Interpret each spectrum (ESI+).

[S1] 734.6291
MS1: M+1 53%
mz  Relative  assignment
81.0699  323  C6H9+
83.0854  195  C6H11+
85.0648  298  C5H9O+
95.0854  420  C7H11+
97.1006  179  C7H13+
109.1010  292  C8H13+
121.1014  210  C9H13+
123.1170  244  C9H15+
421.3312  700  C26H45O4+
422.3349  813
437.3637  718
438.3683  722
615.5341  233  C40H71O4+
616.5397  1000  C40H72O4+•
Tentative composition C45H84NO6+. Retention 19.0 min. CE 30.

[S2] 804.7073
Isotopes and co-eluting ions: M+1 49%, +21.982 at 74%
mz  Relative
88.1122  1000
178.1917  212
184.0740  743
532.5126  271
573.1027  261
Not annotated. Retention 19.0 min. CE 30.

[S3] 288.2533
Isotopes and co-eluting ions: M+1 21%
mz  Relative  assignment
76.9270  81
88.0752  414  C4H10NO+
106.0860  1000  C4H12NO2+
200.2512  85
227.2007  184  C14H27O2+ (loss of C2H7NO)
288.2531  173  C16H34NO3+ precursor
[M+H]+ of C16H33NO3: Lauryl diethanolamide, CCCCCCCCCCCC(=O)N(CCO)CCO, or an isomer much like it. Likely class: Fatty Acyls. Estimated probability 0.99. Retention 19.0 min. CE 30.
Structure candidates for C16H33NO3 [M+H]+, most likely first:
  Lauryl diethanolamide, CCCCCCCCCCCC(=O)N(CCO)CCO: 0.16
  none of these: 0.84

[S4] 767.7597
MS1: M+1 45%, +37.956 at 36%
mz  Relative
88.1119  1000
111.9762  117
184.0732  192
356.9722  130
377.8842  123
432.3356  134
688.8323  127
Unknown. Retention 19.0 min. CE 30.

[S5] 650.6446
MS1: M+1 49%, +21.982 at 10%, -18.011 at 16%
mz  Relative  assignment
88.1120  23
238.2535  72
250.2528  1000  C17H32N+
251.2575  35
268.2638  150  C17H34NO+
382.4009  21
614.6310  22
632.6390  62
Ion C42H84NO3+, likely [M+H]+ of C42H83NO3; structure open. Likely class: Sphingolipids. Estimated probability 0.99. Retention 19.0 min. CE 30.

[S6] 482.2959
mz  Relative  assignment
80.9293  159
88.1122  152  C5H14N+
89.0597  804  C4H9O2+
133.0862  1000  C6H13O3+
136.1680  168
177.1128  339  C8H17O4+
186.1859  119  C11H24NO+
187.9620  147
283.1749  367  C12H27O7+
416.8885  144
Ion formula C22H44NO10+; adduct and structure open. Estimated probability 0.97. Retention 19.0 min. CE 30.

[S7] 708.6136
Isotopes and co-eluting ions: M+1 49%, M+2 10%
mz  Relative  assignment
81.0699  69  C6H9+
83.0854  98  C6H11+
95.0854  187  C7H11+
99.0803  146  C6H11O+
109.1012  75  C8H13+
121.1014  136  C9H13+
135.1173  101  C10H15+
409.3301  290  C25H45O4+
423.3463  1000  C26H47O4+
495.2658  226
551.3283  250
575.5051  352  C40H65NO+•
589.5207  193  C41H67NO+•
607.3936  150
Ion formula C43H82NO6+; adduct and structure open. Likely class: Glycerolipids. Estimated probability 0.98. Retention 19.0 min. CE 30.

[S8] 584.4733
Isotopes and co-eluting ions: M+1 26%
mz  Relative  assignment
88.1121  337
89.0595  1000  C4H9O2+
90.9892  205
109.0617  179
133.0857  881  C6H13O3+
177.1118  337  C8H17O4+
504.1316  203
574.5171  190
Ion formula C30H66NO9+; adduct and structure open. Likely class: Organooxygen compounds. Estimated probability 0.97. Retention 19.0 min. CE 30.

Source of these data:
Sample origin: Caenorhabditis elegans
Mass spectrometer: Thermo Orbitrap ID-X Tribrid
Time: day 1 adult
Medium: NGM plates with OP50, 51 mM NaCl
Method: positive mode lipidomics, C18
Genotype: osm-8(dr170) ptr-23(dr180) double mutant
Material: whole worms (day 1 adults)
Sample: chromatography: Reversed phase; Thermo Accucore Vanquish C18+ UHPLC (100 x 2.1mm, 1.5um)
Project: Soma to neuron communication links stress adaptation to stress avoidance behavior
